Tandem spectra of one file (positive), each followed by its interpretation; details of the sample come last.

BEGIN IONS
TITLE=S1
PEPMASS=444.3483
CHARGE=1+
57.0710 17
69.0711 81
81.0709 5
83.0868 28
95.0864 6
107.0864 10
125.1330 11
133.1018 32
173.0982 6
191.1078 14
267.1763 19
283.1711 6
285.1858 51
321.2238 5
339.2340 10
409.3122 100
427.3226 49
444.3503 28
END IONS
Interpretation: Ion formula C28H46NO3+; adduct and structure open. Elutes at 5.6 min.

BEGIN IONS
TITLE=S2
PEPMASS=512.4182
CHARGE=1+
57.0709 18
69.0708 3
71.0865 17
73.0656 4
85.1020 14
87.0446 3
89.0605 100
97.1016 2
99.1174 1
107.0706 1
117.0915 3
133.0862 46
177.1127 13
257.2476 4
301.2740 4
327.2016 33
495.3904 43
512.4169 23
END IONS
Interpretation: Level 3: related to the [M+NH4]+ ion of Polidocanol, CCCCCCCCCCCCOCCOCCOCCOCCOCCOCCOCCOCCOCCO, with -C4H8O2 (-88.0524 Da). Ion C26H58NO8+, neutral C26H54O8. The scaffold is a hypothesis. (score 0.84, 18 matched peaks). Elutes at 5.4 min.

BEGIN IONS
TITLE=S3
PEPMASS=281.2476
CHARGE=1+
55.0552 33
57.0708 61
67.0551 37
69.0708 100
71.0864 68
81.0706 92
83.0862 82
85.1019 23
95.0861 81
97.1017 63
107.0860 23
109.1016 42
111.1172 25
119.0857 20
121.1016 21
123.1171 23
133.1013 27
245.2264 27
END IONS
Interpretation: Ion formula C18H33O2+; adduct and structure open. Elutes at 4.2 min.

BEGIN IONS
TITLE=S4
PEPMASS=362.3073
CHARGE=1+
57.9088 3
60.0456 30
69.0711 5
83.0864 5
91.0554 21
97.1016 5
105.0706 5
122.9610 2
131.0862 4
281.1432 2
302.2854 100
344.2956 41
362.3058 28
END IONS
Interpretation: Ion formula C23H40NO2+; adduct and structure open. Elutes at 5.4 min.

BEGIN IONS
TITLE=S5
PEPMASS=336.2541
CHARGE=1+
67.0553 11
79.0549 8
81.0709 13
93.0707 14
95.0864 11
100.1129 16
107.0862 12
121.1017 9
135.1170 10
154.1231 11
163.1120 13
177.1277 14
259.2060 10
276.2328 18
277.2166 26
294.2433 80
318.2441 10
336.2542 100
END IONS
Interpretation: Ion formula C20H34NO3+; adduct and structure open. Elutes at 4.6 min.

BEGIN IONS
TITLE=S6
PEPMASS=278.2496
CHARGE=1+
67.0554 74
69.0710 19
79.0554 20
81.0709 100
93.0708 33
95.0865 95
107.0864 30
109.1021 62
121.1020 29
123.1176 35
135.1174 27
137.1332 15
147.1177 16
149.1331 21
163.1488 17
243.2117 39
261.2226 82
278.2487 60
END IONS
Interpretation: Ion formula C18H32NO+; adduct and structure open. Elutes at 5.0 min.

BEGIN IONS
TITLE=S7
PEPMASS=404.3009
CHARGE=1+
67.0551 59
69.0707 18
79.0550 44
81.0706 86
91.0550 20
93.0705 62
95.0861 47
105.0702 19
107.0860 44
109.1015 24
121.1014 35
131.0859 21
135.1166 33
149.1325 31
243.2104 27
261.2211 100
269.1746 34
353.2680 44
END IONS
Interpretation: Likely formula C21H38O6 ([M+NH4]+, ion C21H42NO6+). Elutes at 4.3 min.

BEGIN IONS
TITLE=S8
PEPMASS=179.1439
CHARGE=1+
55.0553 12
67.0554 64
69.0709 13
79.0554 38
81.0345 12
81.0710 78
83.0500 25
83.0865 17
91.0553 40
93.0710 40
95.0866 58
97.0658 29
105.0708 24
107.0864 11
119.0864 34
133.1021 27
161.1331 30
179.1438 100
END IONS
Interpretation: Peaks explained: 95.0866 C7H11+, 93.0710 C7H9+, 91.0553 C7H7+, 81.0710 C6H9+, 79.0554 C6H7+, 67.0554 C5H7+. Ion formula C12H19O+; adduct and structure open. Elutes at 4.7 min.

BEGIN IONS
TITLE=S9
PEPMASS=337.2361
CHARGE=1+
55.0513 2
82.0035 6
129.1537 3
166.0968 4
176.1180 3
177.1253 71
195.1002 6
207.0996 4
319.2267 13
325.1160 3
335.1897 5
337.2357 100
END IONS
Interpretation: Likely formula C18H34O4 ([M+Na]+, ion C18H34NaO4+). Elutes at 5.0 min.

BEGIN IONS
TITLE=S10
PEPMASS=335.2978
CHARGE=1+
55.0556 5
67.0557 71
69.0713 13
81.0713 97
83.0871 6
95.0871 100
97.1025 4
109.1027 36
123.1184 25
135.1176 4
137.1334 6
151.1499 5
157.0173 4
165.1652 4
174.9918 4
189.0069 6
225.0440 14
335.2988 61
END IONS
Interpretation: Ion formula C22H39O2+; adduct and structure open. Class: Fatty Acyls. Elutes at 5.6 min.

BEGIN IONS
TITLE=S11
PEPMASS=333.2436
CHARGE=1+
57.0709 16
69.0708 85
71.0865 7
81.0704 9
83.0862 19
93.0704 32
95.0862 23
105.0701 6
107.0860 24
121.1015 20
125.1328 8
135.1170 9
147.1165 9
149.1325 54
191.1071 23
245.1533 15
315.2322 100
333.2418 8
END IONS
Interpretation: Peaks explained: 315.2322 C21H31O2+, 149.1325 C11H17+, 93.0704 C7H9+, 69.0708 C5H9+. Ion formula C21H33O3+; adduct and structure open. Elutes at 5.6 min.

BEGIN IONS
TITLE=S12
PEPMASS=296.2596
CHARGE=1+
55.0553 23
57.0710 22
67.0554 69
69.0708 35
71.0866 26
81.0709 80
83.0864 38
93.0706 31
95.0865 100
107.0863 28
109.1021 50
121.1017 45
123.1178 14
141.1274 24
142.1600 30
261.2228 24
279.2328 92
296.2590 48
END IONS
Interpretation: Fragments: 279.2328 C18H31O2+, 95.0865 C7H11+. Ion formula C18H34NO2+; adduct and structure open. Elutes at 4.6 min.

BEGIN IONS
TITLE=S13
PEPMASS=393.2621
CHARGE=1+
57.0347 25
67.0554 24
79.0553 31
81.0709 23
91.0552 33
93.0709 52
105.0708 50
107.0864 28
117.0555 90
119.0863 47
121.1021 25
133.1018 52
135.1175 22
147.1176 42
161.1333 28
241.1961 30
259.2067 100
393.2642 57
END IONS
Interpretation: Ion formula C23H37O5+; adduct and structure open. Elutes at 4.4 min.

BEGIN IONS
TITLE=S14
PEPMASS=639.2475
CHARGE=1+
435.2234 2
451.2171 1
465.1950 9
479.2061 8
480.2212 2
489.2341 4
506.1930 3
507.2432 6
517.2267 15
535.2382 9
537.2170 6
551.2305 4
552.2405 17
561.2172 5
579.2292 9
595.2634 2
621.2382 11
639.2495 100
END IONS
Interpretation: Main product ions: 621.2382 C35H33N4O7+, 579.2292 C33H31N4O6+. Likely formula C35H34N4O8 ([M+H]+, ion C35H35N4O8+). Class: Tetrapyrroles and derivatives. Elutes at 5.2 min.

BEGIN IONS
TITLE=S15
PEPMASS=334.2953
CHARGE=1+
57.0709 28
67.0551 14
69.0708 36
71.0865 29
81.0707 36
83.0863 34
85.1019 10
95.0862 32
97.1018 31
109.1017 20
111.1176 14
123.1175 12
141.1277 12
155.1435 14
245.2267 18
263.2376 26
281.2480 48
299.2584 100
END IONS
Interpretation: Fragment formulas: 299.2584 C18H35O3+, 281.2480 C18H33O2+. Ion formula C18H40NO4+; adduct and structure open. Elutes at 4.2 min.

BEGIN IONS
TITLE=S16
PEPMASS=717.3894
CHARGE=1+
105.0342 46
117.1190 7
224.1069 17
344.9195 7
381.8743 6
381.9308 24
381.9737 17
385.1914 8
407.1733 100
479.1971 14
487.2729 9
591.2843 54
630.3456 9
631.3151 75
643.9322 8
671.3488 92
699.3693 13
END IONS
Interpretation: Unknown. Elutes at 5.7 min.

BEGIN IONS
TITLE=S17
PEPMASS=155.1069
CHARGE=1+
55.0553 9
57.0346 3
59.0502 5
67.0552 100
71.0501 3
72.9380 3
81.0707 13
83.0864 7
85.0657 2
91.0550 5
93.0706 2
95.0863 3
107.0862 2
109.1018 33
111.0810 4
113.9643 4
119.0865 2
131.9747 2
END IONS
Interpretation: Fragment formulas: 109.1018 C8H13+, 81.0707 C6H9+, 67.0552 C5H7+. Likely formula C9H14O2 ([M+H]+, ion C9H15O2+). Elutes at 4.7 min.
Candidates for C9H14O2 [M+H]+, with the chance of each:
  5-pent-1-enyloxolan-2-one, CCCC=CC1CCC(=O)O1 (0.13)
  something else (0.87)

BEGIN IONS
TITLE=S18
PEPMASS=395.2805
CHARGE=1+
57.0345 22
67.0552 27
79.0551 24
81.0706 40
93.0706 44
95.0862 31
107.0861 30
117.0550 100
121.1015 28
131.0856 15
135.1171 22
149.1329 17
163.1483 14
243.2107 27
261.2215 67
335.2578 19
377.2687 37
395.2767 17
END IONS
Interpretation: Peaks explained: 261.2215 C18H29O+, 117.0550 C5H9O3+, 93.0706 C7H9+, 81.0706 C6H9+. Ion formula C23H39O5+; adduct and structure open. Elutes at 4.7 min.

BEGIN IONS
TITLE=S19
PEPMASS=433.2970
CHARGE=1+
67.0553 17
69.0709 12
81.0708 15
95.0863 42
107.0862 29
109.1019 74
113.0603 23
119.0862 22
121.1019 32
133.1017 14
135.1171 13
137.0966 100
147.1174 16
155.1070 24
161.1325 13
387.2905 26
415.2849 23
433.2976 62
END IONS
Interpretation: Ion formula C26H41O5+; adduct and structure open. Elutes at 5.0 min.

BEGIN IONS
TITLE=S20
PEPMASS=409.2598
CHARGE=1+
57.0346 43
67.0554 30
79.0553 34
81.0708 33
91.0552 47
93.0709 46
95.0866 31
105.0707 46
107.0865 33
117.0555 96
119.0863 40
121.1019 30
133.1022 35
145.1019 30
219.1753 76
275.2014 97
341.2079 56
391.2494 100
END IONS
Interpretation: Assigned ions: 391.2494 C23H35O5+, 275.2014 C18H27O2+, 219.1753 C15H23O+, 117.0555 C5H9O3+, 105.0707 C8H9+, 91.0552 C7H7+. Best ion formula, uncertain: C23H37O6+. Elutes at 4.5 min.

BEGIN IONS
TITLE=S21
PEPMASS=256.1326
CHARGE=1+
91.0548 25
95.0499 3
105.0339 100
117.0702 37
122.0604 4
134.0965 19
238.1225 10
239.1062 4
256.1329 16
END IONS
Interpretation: Ion formula C16H18NO2+; adduct and structure open. Elutes at 4.3 min.

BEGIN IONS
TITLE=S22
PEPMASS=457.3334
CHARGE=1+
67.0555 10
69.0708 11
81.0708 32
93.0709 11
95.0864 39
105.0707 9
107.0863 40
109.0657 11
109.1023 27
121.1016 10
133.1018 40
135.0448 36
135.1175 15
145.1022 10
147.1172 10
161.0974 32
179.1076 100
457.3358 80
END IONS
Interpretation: Fragment formulas: 179.1076 C11H15O2+, 133.1018 C10H13+, 107.0863 C8H11+, 95.0864 C7H11+. Ion formula C29H45O4+; adduct and structure open. Elutes at 5.7 min.

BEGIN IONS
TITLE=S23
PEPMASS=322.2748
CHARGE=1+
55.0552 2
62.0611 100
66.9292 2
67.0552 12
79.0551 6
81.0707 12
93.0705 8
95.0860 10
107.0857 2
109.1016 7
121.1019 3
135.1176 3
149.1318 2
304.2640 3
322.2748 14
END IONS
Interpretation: Ion formula C20H36NO2+; adduct and structure open. Class: Organonitrogen compounds. Elutes at 4.8 min.

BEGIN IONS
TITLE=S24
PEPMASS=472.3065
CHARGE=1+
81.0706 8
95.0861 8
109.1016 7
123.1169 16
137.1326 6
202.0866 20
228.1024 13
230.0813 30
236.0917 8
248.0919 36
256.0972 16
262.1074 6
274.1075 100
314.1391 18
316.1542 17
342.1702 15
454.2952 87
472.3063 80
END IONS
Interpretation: Ion formula C28H42NO5+; adduct and structure open. Elutes at 4.7 min.

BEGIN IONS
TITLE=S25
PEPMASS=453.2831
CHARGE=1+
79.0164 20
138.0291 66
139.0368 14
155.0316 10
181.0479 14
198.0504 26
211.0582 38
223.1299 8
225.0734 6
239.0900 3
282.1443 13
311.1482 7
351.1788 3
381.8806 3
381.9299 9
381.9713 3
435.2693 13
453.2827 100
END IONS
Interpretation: Main product ions: 211.0582 C8H12NaO5+, 139.0368 C5H8NaO3+, 79.0164 C3H4NaO+. Likely formula C23H42O7 ([M+Na]+, ion C23H42NaO7+). Elutes at 5.1 min.

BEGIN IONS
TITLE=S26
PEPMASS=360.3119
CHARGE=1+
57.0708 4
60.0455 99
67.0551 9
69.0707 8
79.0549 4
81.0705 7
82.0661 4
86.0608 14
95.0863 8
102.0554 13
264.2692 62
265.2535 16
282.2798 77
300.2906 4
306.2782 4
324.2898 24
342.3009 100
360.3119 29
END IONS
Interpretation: Main product ions: 342.3009 C20H40NO3+, 282.2798 C18H36NO+, 60.0455 C2H6NO+. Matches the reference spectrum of Cer 20:0;O3: C20H41NO4, ion [M+H]+. Elutes at 4.8 min.

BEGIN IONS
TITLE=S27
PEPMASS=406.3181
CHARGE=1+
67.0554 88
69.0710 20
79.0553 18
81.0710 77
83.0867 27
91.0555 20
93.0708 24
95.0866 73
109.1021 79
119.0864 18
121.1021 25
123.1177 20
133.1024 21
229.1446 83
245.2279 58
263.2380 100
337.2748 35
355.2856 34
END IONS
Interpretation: Likely formula C21H40O6 ([M+NH4]+, ion C21H44NO6+). Elutes at 4.7 min.

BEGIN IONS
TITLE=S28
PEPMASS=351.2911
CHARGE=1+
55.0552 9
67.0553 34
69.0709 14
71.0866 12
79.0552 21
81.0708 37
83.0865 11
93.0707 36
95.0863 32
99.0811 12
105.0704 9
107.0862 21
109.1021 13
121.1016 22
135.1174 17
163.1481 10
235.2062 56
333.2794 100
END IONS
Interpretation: Fragment formulas: 333.2794 C22H37O2+, 235.2062 C16H27O+, 81.0708 C6H9+. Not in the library, but it fragments like FA 18:3;O offset by +56.0626 = +C4H8. That gives C22H38O3 ([M+H]+). Likely change: C4H8 more (longer chain). The formula is firmer than the structure. Elutes at 5.8 min.

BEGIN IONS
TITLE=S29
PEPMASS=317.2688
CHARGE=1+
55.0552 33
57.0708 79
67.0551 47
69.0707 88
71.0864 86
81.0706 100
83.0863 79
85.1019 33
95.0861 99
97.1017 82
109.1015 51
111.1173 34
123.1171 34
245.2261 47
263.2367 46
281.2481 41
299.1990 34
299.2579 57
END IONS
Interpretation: Main product ions: 95.0861 C7H11+, 81.0706 C6H9+. [M+H]+ of C18H36O4. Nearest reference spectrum 9,10-Dihydroxystearic acid, CCCCCCCCC(O)C(O)CCCCCCCC(=O)O; the fit is partial, so an isomer is as likely. In shorthand, FA 18:0;O2. Chain isomers are possible. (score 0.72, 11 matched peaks). Elutes at 4.2 min.

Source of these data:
Species: Amorphophallus paeoniifolius
Instrument: Q Exactive
Study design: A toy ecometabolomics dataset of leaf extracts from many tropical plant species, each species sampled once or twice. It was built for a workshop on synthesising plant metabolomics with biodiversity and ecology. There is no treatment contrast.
Sample: method: Q Exactive, reverse phase C18, ESI positive; material: leaves; extract: ethyl acetate (100%)
Data set: sdiv ecometabolomics toydataset
